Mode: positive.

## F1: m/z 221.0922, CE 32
**ABUNDANT (33-100%)** 175.0868 [C10H11N2O+ loss of CH2O2] / 158.0603 [C10H8NO+ loss of CH5NO2]
**LESS ABUNDANT (8-33%)** 203.0816 [C11H11N2O2+ loss of H2O] / 157.0760 [C10H9N2+ loss of CH2O2 + H2O] / 221.0913 [precursor] / 130.0655 [C9H8N+ loss of C2H5NO3] / 132.0448 [C8H6NO+ loss of C3H7NO2]
**LOW ABUNDANCE (0-8%)** 204.0647 [C11H10NO3+ loss of NH3] / 90.9767 / 190.9682 / 84.9595 / 186.0553 / 202.9690 / 104.1073
Identity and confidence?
C11H13N2O3+; most likely C11H12N2O3 as [M+H]+. No structure assigned. Likely class: Indoles and derivatives. tR 2.4 min.
Chance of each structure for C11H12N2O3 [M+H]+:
0.45 Oxindolylalanine, NC(CC1C(=O)Nc2ccccc21)C(=O)O
0.04 O=C(O)C1CC2c3ccccc3NOC2N1
0.04 2-(3-amino-2-oxo-3,4-dihydro-1H-quinolin-4-yl)acetic acid, NC1C(=O)Nc2ccccc2C1CC(=O)O
0.03 O=C(O)C1CC2(O)c3ccccc3NC2N1
0.44 other

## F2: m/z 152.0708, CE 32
**ABUNDANT (33-100%)** 152.0708 [precursor] / 110.0602 [C6H8NO+ loss of C2H2O]
**LOW ABUNDANCE (0-8%)** 84.9598 / 134.0603 / 105.9644 / 106.9639 / 93.0333 / 104.9483 / 88.9530 / 111.0442 / 107.0495
What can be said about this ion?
The ion is C8H10NO2+. tR 4.0 min.

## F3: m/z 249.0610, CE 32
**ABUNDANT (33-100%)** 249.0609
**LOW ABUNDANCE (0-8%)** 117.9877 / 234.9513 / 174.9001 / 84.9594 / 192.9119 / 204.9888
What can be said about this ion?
No confident match or formula. tR 4.5 min.

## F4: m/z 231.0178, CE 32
**ABUNDANT (33-100%)** 137.0090 [C4H9OS2+ loss of C2H6O2S] / 90.9671 [C2H3S2+]
**LESS ABUNDANT (8-33%)** 108.9778 [C2H5OS2+]
**LOW ABUNDANCE (0-8%)** 171.0150 [C4H11O3S2+ loss of C2H4S] / 134.9940 [C4H7OS2+ loss of C2H8O2S] / 84.9599 / 217.0292 / 136.9057 / 74.9902 / 153.0046 / 183.9145 / 174.9021 / 170.9142 / 113.0603
What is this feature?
C6H15O3S3+; most likely C6H14O3S3 as [M+H]+. No structure assigned. tR 4.4 min.
Chance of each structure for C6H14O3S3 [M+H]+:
0.16 O=S(CCO)CCSSCCO (in silico)
0.84 other

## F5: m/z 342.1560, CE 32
**ABUNDANT (33-100%)** 110.0715 [C5H8N3+ histidine immonium]
**LESS ABUNDANT (8-33%)** 342.1560 [precursor] / 324.1454 [C17H18N5O2+ loss of H2O]
**LOW ABUNDANCE (0-8%)** 156.0770 [C6H10N3O2+] / 138.0663 [C6H8N3O+ (*C(=O)C(N)Cc1c[nH]cn1)] / 296.1509 [C16H18N5O+ loss of CH2O2] / 188.0706 [C11H10NO2+ (*C(Cc1c[nH]c2ccccc12)C(=O)O)] / 159.0917 [C10H11N2+ tryptophan immonium] / 83.0603 [C4H7N2+ (*Cc1c[nH]cn1)] / 205.0977 [C11H13N2O2+ (*NC(Cc1c[nH]c2ccccc12)C(=O)O)] / 195.0883 [C8H11N4O2+] / 93.0449 / 169.0761 / 165.0768 [C7H9N4O+]
What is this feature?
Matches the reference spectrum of His Trp from METLIN. Formula C17H19N5O3, ion [M+H]+, structure NC(Cc1c[nH]cn1)C(=O)NC(Cc1c[nH]c2ccccc12)C(=O)O. Compound class: Organic acids and derivatives / Carboxylic acids and derivatives. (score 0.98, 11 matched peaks). tR 3.4 min.

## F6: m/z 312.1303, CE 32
**ABUNDANT (33-100%)** 180.0881 [C7H10N5O+]
**LESS ABUNDANT (8-33%)** 299.0618
**LOW ABUNDANCE (0-8%)** 281.0504 / 83.9372
Which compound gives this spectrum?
The ion is C12H18N5O5+. tR 4.4 min.
Chance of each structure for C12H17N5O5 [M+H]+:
0.14 N2,N2-Dimethylguanosine, CN(C)c1nc2c(ncn2C2OC(CO)C(O)C2O)c(=O)[nH]1
0.86 other

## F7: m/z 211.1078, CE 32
**ABUNDANT (33-100%)** 211.1069 [precursor]
**LESS ABUNDANT (8-33%)** 70.0655 [C4H8N+] / 196.9200
**LOW ABUNDANCE (0-8%)** 86.0601 [C4H8NO+] / 183.1495 / 114.0549 [C5H8NO2+ loss of C5H7NO] / 84.9597 / 86.0965 [C5H12N+] / 98.0600 [C5H8NO+] / 132.9566 / 152.9292
Which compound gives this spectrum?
The ion is C10H15N2O3+. Likely class: Carboxylic acids and derivatives. tR 3.7 min.
Chance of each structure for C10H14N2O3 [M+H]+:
0.43 Cyclic-Pro-hyp, O=C1C2CC(O)CN2C(=O)C2CCCN12
0.57 other

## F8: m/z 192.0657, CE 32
**ABUNDANT (33-100%)** 146.0602 [C9H8NO+ loss of CH2O2] / 174.0551 [C10H8NO2+ loss of H2O]
**LESS ABUNDANT (8-33%)** 150.0552 [C8H8NO2+ loss of C2H2O] / 94.0652 [C6H8N+ loss of C4H2O3] / 192.0657 [precursor] / 99.0077 [C4H3O3+ loss of C6H7N] / 132.0446 [C8H6NO+ loss of C2H4O2] / 104.0495 [C7H6N+ loss of C3H4O3] / 145.9677
**LOW ABUNDANCE (0-8%)** 177.9561 / 127.9561 / 164.0706 [C9H10NO2+ loss of CO] / 159.9454 / 136.0757
Which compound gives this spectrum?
The ion is C10H10NO3+. tR 3.0 min.

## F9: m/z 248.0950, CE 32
**ABUNDANT (33-100%)** 231.0688 [C10H15O4S+ loss of NH3] / 107.0494 [C7H7O+] / 171.0653 [C8H11O4+ loss of C2H7NS] / 135.0443 [C8H7O2+]
**LESS ABUNDANT (8-33%)** 248.0975 [precursor] / 159.0653 [C7H11O4+ loss of C3H7NS] / 153.0553 [C8H9O3+ loss of C2H9NOS] / 234.9533 / 106.0649 / 99.0442 [C5H7O2+] / 125.0598 [C7H9O2+] / 83.0493 [C5H7O+] / 231.1187
**LOW ABUNDANCE (0-8%)** 109.0287 [C6H5O2+]
What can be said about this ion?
The ion is C10H18NO4S+. tR 4.2 min.

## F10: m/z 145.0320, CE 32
**ABUNDANT (33-100%)** 99.0442 [C5H7O2+ loss of CH2S] / 73.0107 [C3H5S+ loss of C3H4O2] / 84.9598 / 130.9819
**LESS ABUNDANT (8-33%)** 127.0394 / 98.9870 / 71.0493 [C4H7O+ loss of C2H2OS] / 99.0272 [C5H7S+ loss of CH2O2] / 112.9714 / 55.0182 [C3H3O+ loss of C3H6OS] / 81.0338 [C5H5O+ loss of CH4OS]
**LOW ABUNDANCE (0-8%)** 85.0291 [C4H5O2+ loss of C2H4S] / 116.9656 / 116.9975
What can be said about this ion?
The ion is C6H9O2S+. Another ion of the same compound would help confirm this. tR 2.7 min.

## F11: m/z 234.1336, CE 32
**ABUNDANT (33-100%)** 188.1289 [C9H18NO3+ loss of CH2O2] / 234.1331 [precursor]
**LESS ABUNDANT (8-33%)** 145.0501 [C6H9O4+ loss of C4H11NO] / 128.1067 [C7H14NO+] / 86.0960 [C5H12N+] / 132.1019 [C6H14NO2+] / 174.1120 [C8H16NO3+ loss of C2H4O2] / 185.9071 / 78.0195 [CH4NO3+] / 138.9975
Annotation?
C10H20NO5+; most likely C10H19NO5 as [M+H]+. No structure assigned. Likely class: Carboxylic acids and derivatives. tR 2.4 min.
Chance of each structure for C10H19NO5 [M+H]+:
0.16 CC(C)CC(NCC(O)CC(=O)O)C(=O)O (in silico)
0.11 CC(C)CC(NCCC(O)C(=O)O)C(=O)O
0.73 other

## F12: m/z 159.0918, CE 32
**ABUNDANT (33-100%)** 159.0918 [precursor] / 132.0809 [C9H10N+ loss of HCN]
**LESS ABUNDANT (8-33%)** 142.0653 [C10H8N+ loss of NH3] / 130.0654 [C9H8N+ loss of CH3N]
**LOW ABUNDANCE (0-8%)** 130.9822 / 144.9974 / 117.0573 / 112.9713 / 115.0545 / 80.9451 / 118.0651 / 141.0029 / 156.9982 / 98.9554
What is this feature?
The ion is C10H11N2+. tR 4.5 min.

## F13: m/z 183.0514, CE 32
**ABUNDANT (33-100%)** 183.0513 [precursor]
**LESS ABUNDANT (8-33%)** 155.0565 [C5H7N4O2+ loss of CO]
**LOW ABUNDANCE (0-8%)** 126.0299 [C4H4N3O2+ loss of C2H3NO] / 150.9650 / 152.0088 / 98.0355 [C3H4N3O+ loss of C3H3NO2] / 105.9344 / 132.9587 / 104.9631 / 106.9352 / 70.0399 / 155.0268 / 72.9370 / 168.9738
What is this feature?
C6H7N4O3+; most likely C6H6N4O3 as [M+H]+. No structure assigned. Likely class: Imidazopyrimidines. tR 3.1 min.
Chance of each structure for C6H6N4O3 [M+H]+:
0.36 1-methyluric acid, Cn1c(=O)[nH]c2[nH]c(=O)[nH]c2c1=O
0.28 3-methyl-4,9-dihydropurine-2,6,8-trione, CN1C(=O)NC(=O)C2=NC(=O)NC21
0.17 CN1C(=O)NC(=N)C(=NC=O)C1=O
0.08 2-methoxy-7,9-dihydro-1H-purine-6,8-dione, COc1nc2[nH]c(=O)[nH]c2c(=O)[nH]1
0.11 other

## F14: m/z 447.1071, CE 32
**ABUNDANT (33-100%)** 182.0269 [C8H8NO2S+] / 271.0754 [C11H15N2O4S+] / 140.0164 [C6H6NOS+] / 208.0426 [C10H10NO2S+]
**LESS ABUNDANT (8-33%)** 254.0485 [C11H12NO4S+] / 225.0699 [C10H13N2O2S+] / 166.0317 [C8H8NOS+] / 447.1072 [precursor]
Annotation?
C17H23N2O10S+; most likely C17H22N2O10S as [M+H]+. No structure assigned. Likely class: Carboxylic acids and derivatives. tR 2.9 min.
Chance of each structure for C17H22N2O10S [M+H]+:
0.09 CC(=O)Nc1ccc(OC2OC(C(=O)O)C(O)C(O)C2O)c(SCC(N)C(=O)O)c1 (in silico)
0.03 CC(=O)Nc1ccc(O)c(SCC(N)C(=O)OC2OC(C(=O)O)C(O)C(O)C2O)c1 (in silico)
0.88 other

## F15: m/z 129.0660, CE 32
**ABUNDANT (33-100%)** 129.0662 [precursor] / 84.0444 [C4H6NO+ loss of CH3NO] / 86.0601 [C4H8NO+ loss of HNCO] / 69.0336 [C4H5O+ loss of CH4N2O]
**LESS ABUNDANT (8-33%)** 112.0395 [C5H6NO2+ loss of NH3] / 58.0654 [C3H8N+ loss of C2HNO2] / 84.0810 / 73.0400 [C2H5N2O+ loss of C3H4O] / 112.1120
**LOW ABUNDANCE (0-8%)** 56.0133 [C2H2NO+ loss of C3H7NO] / 115.0149 / 68.9970 / 96.9373 / 83.0494
What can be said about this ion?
C5H8N2O2, seen as [M+H]+. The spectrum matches 5,6-dihydro thymine, CC1CNC(=O)NC1=O (MSI level 2). Belongs to Diazines. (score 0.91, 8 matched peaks). tR 2.2 min.

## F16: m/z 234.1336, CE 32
**ABUNDANT (33-100%)** 145.0498 [C6H9O4+ loss of C4H11NO] / 234.1346 [precursor]
**LESS ABUNDANT (8-33%)** 99.0443 [C5H7O2+] / 145.0737
**LOW ABUNDANCE (0-8%)** 219.9489 / 220.9829 / 121.0783
What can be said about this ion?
The ion is C10H20NO5+. tR 3.4 min.

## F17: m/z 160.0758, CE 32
**ABUNDANT (33-100%)** 160.0751 [precursor] / 118.0651 [C8H8N+ loss of C2H2O] / 132.0809 [C9H10N+ loss of CO] / 133.0842
**LESS ABUNDANT (8-33%)** 131.0693
**LOW ABUNDANCE (0-8%)** 143.0686 / 84.9597 / 142.0656 [C10H8N+ loss of H2O] / 145.9663 / 117.0574 / 130.0654 [C9H8N+ loss of CH2O] / 132.0440 [C8H6NO+ loss of C2H4] / 83.9298 / 96.9378
What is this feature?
The ion is C10H10NO+. Another ion of the same compound would help confirm this. tR 4.5 min.

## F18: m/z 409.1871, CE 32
**ABUNDANT (33-100%)** 188.0708 [C11H10NO2+] / 205.0975 [C11H13N2O2+]
**LESS ABUNDANT (8-33%)** 146.0603 [C9H8NO+]
**LOW ABUNDANCE (0-8%)** 144.0819 / 159.0909 / 205.1417 / 118.0645 / 132.0811 / 170.0605 / 189.0761
What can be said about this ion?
The ion is C22H25N4O4+. Likely class: Indoles and derivatives. tR 4.5 min.
Chance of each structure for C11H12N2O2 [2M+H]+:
0.30 Tryptophan, NC(Cc1c[nH]c2ccccc12)C(=O)O
0.70 other

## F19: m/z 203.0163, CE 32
**ABUNDANT (33-100%)** 189.0008 [C4H6NaO7+ loss of CH2] / 203.0166 [precursor] / 129.1387 / 112.1120 / 170.9898 [C4H4NaO6+ loss of CH4O]
**LESS ABUNDANT (8-33%)** 185.0055 [C5H6NaO6+ loss of H2O] / 84.9601 / 174.9866 / 154.9964 / 173.0052 [C4H6NaO6+ loss of CH2O] / 161.0110
**LOW ABUNDANCE (0-8%)** 144.9979 / 98.9759 / 140.9789 [C3H2NaO5+ loss of C2H6O2]
Identity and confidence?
The ion is C5H8NaO7+. tR 3.8 min.
Chance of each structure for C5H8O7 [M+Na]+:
0.30 arabinaric acid, O=C(O)C(O)C(O)C(O)C(=O)O
0.04 COOC(C(=O)O)C(O)C(=O)O (in silico)
0.03 2,3-dihydroxy-4-methylperoxy-4-oxobutanoic acid, COOC(=O)C(O)C(O)C(=O)O
0.03 COC(O)(C(=O)O)C(O)C(=O)O (in silico)
0.60 other

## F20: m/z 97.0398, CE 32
**ABUNDANT (33-100%)** 97.0396 [precursor]
**LESS ABUNDANT (8-33%)** 69.0448 [C3H5N2+ loss of CO] / 69.0342
**LOW ABUNDANCE (0-8%)** 79.0541 / 69.0698 / 55.0181 [C3H3O+ loss of CH2N2] / 67.0543 / 55.0545 / 70.0290 [C3H4NO+ loss of HCN] / 80.0128 [C4H2NO+ loss of NH3] / 95.0238 / 78.9968 / 70.0659 / 53.0027 [C3HO+ loss of CH4N2]
Annotation?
C4H5N2O+; most likely C4H4N2O as [M+H]+. No structure assigned. tR 3.8 min.
Chance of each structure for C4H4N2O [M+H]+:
0.46 1H-imidazole-5-carbaldehyde, O=Cc1cnc[nH]1
0.54 other

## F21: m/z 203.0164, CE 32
**ABUNDANT (33-100%)** 189.0009 [C4H6NaO7+ loss of CH2] / 203.0160 [precursor] / 129.1389 / 170.9897 [C4H4NaO6+ loss of CH4O]
**LESS ABUNDANT (8-33%)** 185.0062 [C5H6NaO6+ loss of H2O] / 112.1124 / 174.9855 [C3H4NaO7+ loss of C2H4] / 84.9598 / 144.9972
**LOW ABUNDANCE (0-8%)** 173.0024 / 161.0109 / 172.9556 / 140.9787 [C3H2NaO5+ loss of C2H6O2] / 85.0285 [C4H5O2+]
Annotation?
The ion is C5H8NaO7+. tR 4.2 min.
Chance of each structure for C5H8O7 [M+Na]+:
0.30 arabinaric acid, O=C(O)C(O)C(O)C(O)C(=O)O
0.04 COOC(C(=O)O)C(O)C(=O)O (in silico)
0.03 2,3-dihydroxy-4-methylperoxy-4-oxobutanoic acid, COOC(=O)C(O)C(O)C(=O)O
0.03 COC(O)(C(=O)O)C(O)C(=O)O (in silico)
0.60 other

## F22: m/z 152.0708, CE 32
**ABUNDANT (33-100%)** 152.0707 [precursor] / 110.0602 [C6H8NO+ loss of C2H2O]
**LOW ABUNDANCE (0-8%)** 134.0600 / 84.9598 / 93.0336 / 104.9478 / 106.9637 / 111.0439
What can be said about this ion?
The ion is C8H10NO2+. tR 3.2 min.

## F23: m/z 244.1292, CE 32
**ABUNDANT (33-100%)** 114.0663 [C4H8N3O+]
**LOW ABUNDANCE (0-8%)** 244.1295 [precursor] / 185.9112 / 229.9327 / 181.9167 / 183.9125 / 232.9255 / 230.0016 / 84.9594 / 137.0040 / 203.9332 / 163.9022 / 55.9345 / 66.0090
What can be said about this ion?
The ion is C10H18N3O4+. Another ion of the same compound would help confirm this. tR 3.9 min.

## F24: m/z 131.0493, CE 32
**ABUNDANT (33-100%)** 103.0543 [C8H7+ loss of CO]
**LOW ABUNDANCE (0-8%)** 84.9597 / 131.0494 [precursor] / 102.9684 / 104.0581 / 54.9472 / 88.9524 / 116.9473 / 70.9424 / 103.0790
Identity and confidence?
The ion is C9H7O+. tR 3.4 min.

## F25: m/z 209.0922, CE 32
**ABUNDANT (33-100%)** 94.0653 [C6H8N+ (*c1ccccc1N)] / 192.0657 [C10H10NO3+ loss of NH3] / 146.0603 [C9H8NO+ loss of CH5NO2] / 136.0758 [C8H10NO+ (*CC(=O)c1ccccc1N)] / 174.0552 [C10H8NO2+ loss of H2O + NH3] / 150.0551 [C8H8NO2+ loss of C2H5NO]
**LESS ABUNDANT (8-33%)** 120.0445 [C7H6NO+ (*C(=O)c1ccccc1N)] / 118.0651 [C8H8N+ loss of C2H5NO3] / 74.0237 [C2H4NO2+] / 163.0867 [C9H11N2O+ loss of CH2O2] / 99.0077 [C4H3O3+] / 209.0918 [precursor] / 164.0707 [C9H10NO2+ loss of CH3NO]
**LOW ABUNDANCE (0-8%)** 132.0446 [C8H6NO+ loss of C2H7NO2]
What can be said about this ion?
Level 2: Kynurenine | C10H12N2O3 | [M+H]+ | Nc1ccccc1C(=O)CC(N)C(=O)O. Belongs to Organic oxygen compounds > Organooxygen compounds. tR 3.0 min.

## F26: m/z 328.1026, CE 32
**ABUNDANT (33-100%)** 152.0708 [C8H10NO2+]
**LESS ABUNDANT (8-33%)** 110.0603 [C6H8NO+]
**LOW ABUNDANCE (0-8%)** 141.0185 [C6H5O4+] / 328.1043 [precursor] / 113.0235 [C5H5O3+] / 85.0286 [C4H5O2+] / 159.0289 [C6H7O5+] / 73.0287 [C3H5O2+] / 131.0335 [C5H7O4+] / 95.0128 [C5H3O2+]
Best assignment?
Level 2: Acetaminophen glucuronide | C14H17NO8 | [M+H]+ | CC(=O)Nc1ccc(OC2OC(C(=O)O)C(O)C(O)C2O)cc1 Isomers are not excluded. Class: Organic oxygen compounds / Organooxygen compounds. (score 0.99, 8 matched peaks). tR 3.2 min.

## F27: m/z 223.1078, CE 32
**ABUNDANT (33-100%)** 120.0809 [C8H10N+] / 207.0326 / 166.0864 [C9H12NO2+ loss of C2H3NO] / 209.0111
**LESS ABUNDANT (8-33%)** 177.1026 [C10H13N2O+ loss of CH2O2] / 223.1066 [precursor]
**LOW ABUNDANCE (0-8%)** 191.0004 / 73.0467 / 208.0354 / 204.9646 / 208.9640 / 131.0496 / 149.0611 / 144.9590
Annotation?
The ion is C11H15N2O3+. tR 4.4 min.

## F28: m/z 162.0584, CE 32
**ABUNDANT (33-100%)** 145.0319 [C6H9O2S+ loss of NH3] / 58.0654 [C3H8N+] / 162.0582 [precursor] / 116.0530 [C5H10NS+ loss of CH2O2]
**LESS ABUNDANT (8-33%)** 73.0108 [C3H5S+ loss of C3H7NO2] / 86.9900 [C3H3OS+ loss of C3H9NO] / 99.0263 [C5H7S+ loss of CH5NO2] / 84.9599 / 103.9397 / 105.0006 [C3H5O2S+ loss of C3H7N] / 58.9954 [C2H3S+] / 147.9574 / 76.0217 [C2H6NS+ loss of C4H6O2]
**LOW ABUNDANCE (0-8%)** 55.0184 [C3H3O+]
What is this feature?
The ion is C6H12NO2S+. Likely class: Carboxylic acids and derivatives. tR 2.7 min.

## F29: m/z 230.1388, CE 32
**ABUNDANT (33-100%)** 85.0285 [C4H5O2+] / 230.1398 [precursor] / 171.0656 [C8H11O4+ loss of C3H9N]
**LESS ABUNDANT (8-33%)** 185.9096 / 181.9146 / 136.9051
**LOW ABUNDANCE (0-8%)** 84.9597 / 203.9169 / 69.0338 [C4H5O+]
What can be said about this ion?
The ion is C11H20NO4+. tR 2.9 min.

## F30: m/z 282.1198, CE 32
**ABUNDANT (33-100%)** 150.0775 [C6H8N5+]
**LESS ABUNDANT (8-33%)** 282.1198 [precursor]
**LOW ABUNDANCE (0-8%)** 267.9993 / 253.8806 / 266.0183 / 268.9231 / 73.0470 / 268.9809 / 267.9105
Best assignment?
The ion is C11H16N5O4+. Likely class: Purine nucleosides. tR 3.9 min.

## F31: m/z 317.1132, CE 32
**ABUNDANT (33-100%)** 144.0810 [C10H10N+] / 170.0602 [C11H8NO+] / 130.0656 [C9H8N+] / 317.1139 [precursor]
**LESS ABUNDANT (8-33%)** 84.0445 [C4H6NO+] / 102.0551 [C4H8NO2+] / 299.1031 [C16H15N2O4+ loss of H2O] / 160.0760 [C10H10NO+]
**LOW ABUNDANCE (0-8%)** 275.1014 / 170.0930 / 188.0697 / 82.0294 / 130.0455 / 187.0888
What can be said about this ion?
The ion is C16H17N2O5+. Likely class: Carboxylic acids and derivatives. tR 4.3 min.

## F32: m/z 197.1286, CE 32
**ABUNDANT (33-100%)** 134.0966 [C9H12N+ loss of CH5NO2] / 197.1283 [precursor]
**LESS ABUNDANT (8-33%)** 84.0809 [C5H10N+] / 130.0866 [C6H12NO2+ loss of C4H5N] / 150.9656
**LOW ABUNDANCE (0-8%)** 105.9346 / 132.9577 / 149.9608 / 104.9630 / 72.9369 / 151.0949 / 151.1235 / 106.9346 / 168.9725
What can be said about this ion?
C10H17N2O2+; most likely C10H16N2O2 as [M+H]+. No structure assigned. Likely class: Carboxylic acids and derivatives. tR 4.4 min.
Chance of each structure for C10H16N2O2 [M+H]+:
0.50 alpha-Amino-1H-pyrrole-1-hexanoic acid, NC(CCCCn1cccc1)C(=O)O
0.03 2-amino-6-(1H-pyrrol-2-yl)hexanoic acid, NC(CCCCc1ccc[nH]1)C(=O)O
0.47 other

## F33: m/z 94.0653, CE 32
**ABUNDANT (33-100%)** 94.0652 [precursor]
**LESS ABUNDANT (8-33%)** 53.0389 [C4H5+ loss of C2H3N]
**LOW ABUNDANCE (0-8%)** 67.0545 [C5H7+ loss of HCN] / 57.9350 / 81.0334 / 55.0182
Best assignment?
The ion is C6H8N+. tR 3.0 min.

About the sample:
Organism or sample type: Homo sapiens
Mass spectrometer: Thermo Q Exactive HF-X Orbitrap
Preparation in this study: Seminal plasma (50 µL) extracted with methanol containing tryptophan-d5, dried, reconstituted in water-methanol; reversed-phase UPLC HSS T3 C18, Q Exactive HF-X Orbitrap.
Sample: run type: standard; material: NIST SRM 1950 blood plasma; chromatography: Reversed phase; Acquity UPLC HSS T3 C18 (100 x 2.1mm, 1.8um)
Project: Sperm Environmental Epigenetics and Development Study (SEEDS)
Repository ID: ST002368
